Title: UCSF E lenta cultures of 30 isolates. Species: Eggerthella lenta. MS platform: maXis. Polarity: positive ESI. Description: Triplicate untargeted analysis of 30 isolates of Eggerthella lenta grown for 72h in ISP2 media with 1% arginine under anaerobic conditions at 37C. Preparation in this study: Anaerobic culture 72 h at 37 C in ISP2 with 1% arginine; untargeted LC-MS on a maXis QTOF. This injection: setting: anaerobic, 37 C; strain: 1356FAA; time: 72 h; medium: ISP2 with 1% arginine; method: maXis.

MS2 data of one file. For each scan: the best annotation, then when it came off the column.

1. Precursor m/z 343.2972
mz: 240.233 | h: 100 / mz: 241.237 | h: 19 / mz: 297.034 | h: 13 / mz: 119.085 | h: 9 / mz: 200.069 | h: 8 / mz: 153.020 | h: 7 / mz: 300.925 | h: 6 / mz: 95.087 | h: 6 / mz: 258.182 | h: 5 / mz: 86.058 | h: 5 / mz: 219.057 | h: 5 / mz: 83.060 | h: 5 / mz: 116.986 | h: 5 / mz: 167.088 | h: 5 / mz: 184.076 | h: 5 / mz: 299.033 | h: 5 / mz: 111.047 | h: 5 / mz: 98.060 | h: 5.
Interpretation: Main product ions: 240.233 C15H30NO+, 119.085 C9H11+. The ion is C19H39N2O3+. Retention time: 3.6 min.

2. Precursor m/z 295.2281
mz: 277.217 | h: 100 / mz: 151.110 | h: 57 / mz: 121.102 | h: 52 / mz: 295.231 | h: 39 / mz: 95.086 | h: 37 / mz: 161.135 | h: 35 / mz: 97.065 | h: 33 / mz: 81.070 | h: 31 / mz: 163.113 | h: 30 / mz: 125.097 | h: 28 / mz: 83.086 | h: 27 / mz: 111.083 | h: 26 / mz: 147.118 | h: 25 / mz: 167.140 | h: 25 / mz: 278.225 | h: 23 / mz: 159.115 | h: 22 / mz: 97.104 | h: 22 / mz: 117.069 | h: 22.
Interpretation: Fragments: 277.217 C18H29O2+, 121.102 C9H13+. The ion is C18H31O3+. Retention time: 3.3 min.

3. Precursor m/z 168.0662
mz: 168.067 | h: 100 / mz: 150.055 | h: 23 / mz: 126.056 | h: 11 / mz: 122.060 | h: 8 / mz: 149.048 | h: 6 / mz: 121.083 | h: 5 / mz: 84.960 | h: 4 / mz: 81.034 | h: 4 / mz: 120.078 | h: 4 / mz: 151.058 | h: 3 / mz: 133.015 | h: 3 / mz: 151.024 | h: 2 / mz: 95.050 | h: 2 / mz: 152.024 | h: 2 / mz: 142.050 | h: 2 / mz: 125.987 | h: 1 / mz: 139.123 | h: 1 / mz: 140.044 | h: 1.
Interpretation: Assigned ions: 150.055 C8H8NO2+, 122.060 C7H8NO+. Ion C8H10NO3+, likely [M+H]+ of C8H9NO3; structure open. Retention time: 3.0 min.

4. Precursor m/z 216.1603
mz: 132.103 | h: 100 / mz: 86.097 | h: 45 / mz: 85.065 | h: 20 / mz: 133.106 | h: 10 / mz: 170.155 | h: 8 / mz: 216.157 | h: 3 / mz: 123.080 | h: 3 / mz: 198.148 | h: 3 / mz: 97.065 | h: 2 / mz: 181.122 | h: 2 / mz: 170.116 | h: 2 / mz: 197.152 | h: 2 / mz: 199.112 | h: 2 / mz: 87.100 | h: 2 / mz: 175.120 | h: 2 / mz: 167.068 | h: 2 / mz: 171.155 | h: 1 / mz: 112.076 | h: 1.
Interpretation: Fragment formulas: 132.103 C6H14NO2+, 86.097 C5H12N+, 85.065 C5H9O+. Ion C11H22NO3+, likely [M+H]+ of C11H21NO3; structure open. Retention time: 3.1 min.
Chance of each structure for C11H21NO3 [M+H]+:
4-methyl-2-(3-methylbutanoylamino)pentanoic acid, CC(C)CC(=O)NC(CC(C)C)C(=O)O (in silico) (5%)
4-methyl-2-(2-methylbutanoylamino)pentanoic acid, CCC(C)C(=O)NC(CC(C)C)C(=O)O (5%)
none of these (90%)

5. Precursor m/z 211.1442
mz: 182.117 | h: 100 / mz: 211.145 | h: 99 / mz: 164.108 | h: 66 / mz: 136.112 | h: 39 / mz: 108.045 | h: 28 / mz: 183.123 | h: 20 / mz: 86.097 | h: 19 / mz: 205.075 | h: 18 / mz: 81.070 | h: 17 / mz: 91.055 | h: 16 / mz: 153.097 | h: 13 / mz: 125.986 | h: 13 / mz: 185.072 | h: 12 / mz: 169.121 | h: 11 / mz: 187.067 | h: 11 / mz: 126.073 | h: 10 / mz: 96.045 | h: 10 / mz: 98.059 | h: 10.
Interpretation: Main product ions: 182.117 C10H16NO2+, 164.108 C10H14NO+, 136.112 C9H14N+, 108.045 C6H6NO+, 86.097 C5H12N+, 81.070 C6H9+. The ion is C11H19N2O2+. Retention time: 3.2 min.

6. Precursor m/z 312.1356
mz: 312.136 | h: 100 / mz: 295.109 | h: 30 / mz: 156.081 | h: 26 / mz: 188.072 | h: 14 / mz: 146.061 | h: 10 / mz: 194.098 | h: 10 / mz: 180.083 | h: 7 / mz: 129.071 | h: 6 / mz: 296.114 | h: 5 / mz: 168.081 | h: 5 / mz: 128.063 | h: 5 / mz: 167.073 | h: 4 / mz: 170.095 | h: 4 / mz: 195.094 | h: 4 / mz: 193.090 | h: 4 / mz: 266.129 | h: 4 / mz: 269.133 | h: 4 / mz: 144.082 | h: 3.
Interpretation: Fragments: 295.109 C17H15N2O3+, 194.098 C14H12N+, 188.072 C11H10NO2+, 168.081 C12H10N+, 156.081 C11H10N+, 146.061 C9H8NO+. The ion is C17H18N3O3+. Retention time: 2.9 min.

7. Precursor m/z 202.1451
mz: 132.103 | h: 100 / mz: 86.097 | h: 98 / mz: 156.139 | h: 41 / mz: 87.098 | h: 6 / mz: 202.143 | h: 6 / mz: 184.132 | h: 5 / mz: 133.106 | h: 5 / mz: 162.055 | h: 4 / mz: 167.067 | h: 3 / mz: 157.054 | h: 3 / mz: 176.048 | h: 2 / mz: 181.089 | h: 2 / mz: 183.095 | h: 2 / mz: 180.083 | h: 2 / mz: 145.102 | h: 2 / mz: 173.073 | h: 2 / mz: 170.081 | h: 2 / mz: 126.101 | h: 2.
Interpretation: Fragment formulas: 132.103 C6H14NO2+, 86.097 C5H12N+. Ion C10H20NO3+, likely [M+H]+ of C10H19NO3; structure open. Retention time: 2.9 min.

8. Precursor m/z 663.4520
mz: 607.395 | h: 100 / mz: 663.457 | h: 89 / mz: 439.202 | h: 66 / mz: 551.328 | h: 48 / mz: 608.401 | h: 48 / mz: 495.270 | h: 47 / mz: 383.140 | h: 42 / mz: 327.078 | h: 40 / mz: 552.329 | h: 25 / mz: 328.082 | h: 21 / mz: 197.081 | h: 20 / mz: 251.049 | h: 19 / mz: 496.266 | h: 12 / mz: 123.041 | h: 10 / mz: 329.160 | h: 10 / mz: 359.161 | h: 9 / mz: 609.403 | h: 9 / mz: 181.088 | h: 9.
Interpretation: Peaks explained: 607.395 C38H56O4P+, 551.328 C34H48O4P+, 495.270 C30H40O4P+, 439.202 C26H32O4P+, 383.140 C22H24O4P+, 327.078 C18H16O4P+. Ion formula probably C42H64O4P+. Retention time: 8.5 min.

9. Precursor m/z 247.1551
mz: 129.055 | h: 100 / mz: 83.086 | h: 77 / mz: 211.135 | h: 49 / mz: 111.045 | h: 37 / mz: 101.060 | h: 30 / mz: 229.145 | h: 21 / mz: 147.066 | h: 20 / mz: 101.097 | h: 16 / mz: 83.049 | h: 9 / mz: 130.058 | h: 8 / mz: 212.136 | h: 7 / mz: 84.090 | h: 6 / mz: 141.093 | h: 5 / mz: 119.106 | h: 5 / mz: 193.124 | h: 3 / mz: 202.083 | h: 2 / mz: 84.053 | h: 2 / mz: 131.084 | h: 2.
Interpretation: Assigned ions: 129.055 C6H9O3+, 83.086 C6H11+. Ion C12H23O5+, likely [M+H]+ of C12H22O5; structure open. Retention time: 2.9 min.
Chance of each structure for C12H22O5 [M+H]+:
6-(6-hydroxyhexoxy)-6-oxohexanoic acid, O=C(O)CCCCC(=O)OCCCCCCO (in silico) (6%)
6-(3-hydroxyhexoxy)-6-oxohexanoic acid, CCCC(O)CCOC(=O)CCCCC(=O)O (6%)
6-(4-hydroxyhexoxy)-6-oxohexanoic acid, CCC(O)CCCOC(=O)CCCCC(=O)O (4%)
6-(2-hydroxyhexoxy)-6-oxohexanoic acid, CCCCC(O)COC(=O)CCCCC(=O)O (4%)
none of these (80%)

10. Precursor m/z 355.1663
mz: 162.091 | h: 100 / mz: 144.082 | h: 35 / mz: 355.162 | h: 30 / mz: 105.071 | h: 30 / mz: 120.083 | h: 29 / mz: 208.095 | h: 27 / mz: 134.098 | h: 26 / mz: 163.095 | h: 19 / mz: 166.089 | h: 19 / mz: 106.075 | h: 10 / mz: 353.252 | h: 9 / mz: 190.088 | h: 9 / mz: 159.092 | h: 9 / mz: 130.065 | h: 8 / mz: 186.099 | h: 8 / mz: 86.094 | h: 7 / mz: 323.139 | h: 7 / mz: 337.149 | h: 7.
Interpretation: Assigned ions: 162.091 C10H12NO+, 144.082 C10H10N+. Ion C20H23N2O4+, likely [M+H]+ of C20H22N2O4; structure open. Retention time: 3.0 min.
Chance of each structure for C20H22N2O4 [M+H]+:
CC(=O)NC(Cc1ccccc1)C(=O)NC(Cc1ccccc1)C(=O)O (38%)
CC(=NC(Cc1ccccc1)C(=O)O)NC(Cc1ccccc1)C(=O)O (7%)
CC(NC(=O)Cc1ccccc1)C(=O)NC(Cc1ccccc1)C(=O)O (in silico) (3%)
none of these (52%)
